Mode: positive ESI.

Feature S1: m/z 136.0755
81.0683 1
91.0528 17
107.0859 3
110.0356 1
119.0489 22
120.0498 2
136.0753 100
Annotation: The ion is C8H10NO+. Possibly formed in the source. RT = 34 s.
Assigned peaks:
  119.0489 = C8H7O+ (loss of NH3)
  136.0753 = precursor

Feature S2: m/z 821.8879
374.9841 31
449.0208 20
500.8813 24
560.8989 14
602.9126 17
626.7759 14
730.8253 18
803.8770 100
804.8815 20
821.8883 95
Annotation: Tentative: Iohexol (C19H26I3N3O9, [M+H]+), CC(=O)N(CC(O)CO)c1c(I)c(C(=O)NCC(O)CO)c(I)c(C(=O)NCC(O)CO)c1I, or a close isomer. RT = 123 s

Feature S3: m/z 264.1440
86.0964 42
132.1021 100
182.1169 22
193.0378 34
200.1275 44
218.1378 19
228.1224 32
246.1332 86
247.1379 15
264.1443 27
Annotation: C11H22NO6+; most likely C11H21NO6 as [M+H]+. No structure assigned. RT = 36 s.
Structure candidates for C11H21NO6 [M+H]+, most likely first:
  CC(C)CC(NCC(=O)C(O)C(O)CO)C(=O)O 0.19
  CC(C)CC(NCC1(O)OCC(O)C1O)C(=O)O (in silico) 0.11
  CCC(C)C(NCC(=O)C(O)C(O)CO)C(=O)O 0.04
  other 0.66
Assigned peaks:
  86.0964 = C5H12N+
  132.1021 = C6H14NO2+
  182.1169 = C10H16NO2+ (loss of CH6O4)
  200.1275 = C10H18NO3+ (loss of CH2O2 + H2O)
  218.1378 = C10H20NO4+ (loss of CH2O2)
  228.1224 = C11H18NO4+ (loss of 2 H2O)
  246.1332 = C11H20NO5+ (loss of H2O)
  264.1443 = precursor

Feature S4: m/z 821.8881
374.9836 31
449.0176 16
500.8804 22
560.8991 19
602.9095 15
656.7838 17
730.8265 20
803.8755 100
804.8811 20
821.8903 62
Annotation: [M+H]+ of C19H26I3N3O9. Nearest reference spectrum Iohexol, CC(=O)N(CC(O)CO)c1c(I)c(C(=O)NCC(O)CO)c(I)c(C(=O)NCC(O)CO)c1I; the fit is partial, so an isomer is as likely. RT = 115 s

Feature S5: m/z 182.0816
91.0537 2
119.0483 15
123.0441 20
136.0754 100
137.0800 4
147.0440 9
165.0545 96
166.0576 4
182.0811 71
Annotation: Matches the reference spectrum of Tyrosine. Formula C9H11NO3, ion [M+H]+, structure NC(Cc1ccc(O)cc1)C(=O)O. RT = 36 s.
Assigned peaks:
  119.0483 = C8H7O+ (loss of CH5NO2)
  123.0441 = C7H7O2+ (loss of C2H5NO)
  136.0754 = C8H10NO+ (loss of CH2O2)
  147.0440 = C9H7O2+ (loss of H2O + NH3)
  165.0545 = C9H9O3+ (loss of NH3)
  182.0811 = precursor

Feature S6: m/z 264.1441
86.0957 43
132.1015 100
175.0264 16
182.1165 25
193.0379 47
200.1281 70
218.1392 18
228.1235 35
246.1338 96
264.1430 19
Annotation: C11H22NO6+; most likely C11H21NO6 as [M+H]+. No structure assigned. RT = 34 s.
Structure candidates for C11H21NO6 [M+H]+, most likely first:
  CC(C)CC(NCC(=O)C(O)C(O)CO)C(=O)O 0.19
  CC(C)CC(NCC1(O)OCC(O)C1O)C(=O)O (in silico) 0.11
  CCC(C)C(NCC(=O)C(O)C(O)CO)C(=O)O 0.04
  other 0.66
Assigned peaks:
  86.0957 = C5H12N+
  132.1015 = C6H14NO2+
  182.1165 = C10H16NO2+ (loss of CH6O4)
  200.1281 = C10H18NO3+ (loss of CH2O2 + H2O)
  218.1392 = C10H20NO4+ (loss of CH2O2)
  228.1235 = C11H18NO4+ (loss of 2 H2O)
  246.1338 = C11H20NO5+ (loss of H2O)
  264.1430 = precursor

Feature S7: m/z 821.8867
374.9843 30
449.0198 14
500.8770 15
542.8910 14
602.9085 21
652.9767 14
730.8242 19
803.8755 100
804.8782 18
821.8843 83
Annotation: Formula C19H26I3N3O9, ion [M+H]+. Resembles Iohexol (C(O)(CO)CN(C(C)=O)c1c(I)c(C(=O)NCC(O)CO)c(I)c(C(=O)NCC(O)CO)c1I) but not peak for peak; possibly an isomer. RT = 117 s

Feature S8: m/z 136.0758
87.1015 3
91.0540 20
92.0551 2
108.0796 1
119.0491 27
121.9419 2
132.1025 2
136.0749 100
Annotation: The ion is C8H10NO+. Possibly formed in the source. RT = 38 s.
Assigned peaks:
  91.0540 = C7H7+ (loss of CH3NO)
  108.0796 = C7H10N+ (loss of CO)
  119.0491 = C8H7O+ (loss of NH3)
  136.0749 = precursor

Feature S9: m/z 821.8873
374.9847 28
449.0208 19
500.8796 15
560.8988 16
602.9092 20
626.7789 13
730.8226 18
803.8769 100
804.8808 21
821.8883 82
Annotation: [M+H]+ of C19H26I3N3O9. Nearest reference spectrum Iohexol, CC(=O)N(CC(O)CO)c1c(I)c(C(=O)NCC(O)CO)c(I)c(C(=O)NCC(O)CO)c1I; the fit is partial, so an isomer is as likely. RT = 118 s

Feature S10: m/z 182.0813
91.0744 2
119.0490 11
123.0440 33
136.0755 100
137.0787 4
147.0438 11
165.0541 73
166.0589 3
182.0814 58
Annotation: Level 2: Tyrosine | C9H11NO3 | [M+H]+ | NC(Cc1ccc(O)cc1)C(=O)O. RT = 35 s.
Assigned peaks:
  119.0490 = C8H7O+ (loss of CH5NO2)
  123.0440 = C7H7O2+ (loss of C2H5NO)
  136.0755 = C8H10NO+ (loss of CH2O2)
  147.0438 = C9H7O2+ (loss of H2O + NH3)
  165.0541 = C9H9O3+ (loss of NH3)
  182.0814 = precursor

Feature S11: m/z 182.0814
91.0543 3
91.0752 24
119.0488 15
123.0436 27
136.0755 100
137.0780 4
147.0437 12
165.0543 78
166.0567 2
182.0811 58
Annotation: [M+H]+ of Tyrosine (C9H11NO3); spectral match. NC(Cc1ccc(O)cc1)C(=O)O. RT = 31 s.
Assigned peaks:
  91.0543 = C7H7+ (loss of C2H5NO3)
  119.0488 = C8H7O+ (loss of CH5NO2)
  123.0436 = C7H7O2+ (loss of C2H5NO)
  136.0755 = C8H10NO+ (loss of CH2O2)
  147.0437 = C9H7O2+ (loss of H2O + NH3)
  165.0543 = C9H9O3+ (loss of NH3)
  182.0811 = precursor

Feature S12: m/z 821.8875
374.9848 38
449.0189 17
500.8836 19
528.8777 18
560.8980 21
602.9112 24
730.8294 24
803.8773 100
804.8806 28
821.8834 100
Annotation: Formula C19H26I3N3O9, ion [M+H]+. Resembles Iohexol (OCC(O)CNC(=O)c1c(I)c(C(=O)NCC(O)CO)c(I)c(N(CC(O)CO)C(C)=O)c1I) but not peak for peak; possibly an isomer. RT = 86 s

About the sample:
Organism: Homo sapiens
MS platform: maXis
Study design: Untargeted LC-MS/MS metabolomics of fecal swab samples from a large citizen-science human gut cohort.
Run details: material: feces; extract: 90% ethanol, resuspended in 50% methanol; clinical group: unhealthy (not otherwise specified)
Data set: AmericanGut3K dataset
Repository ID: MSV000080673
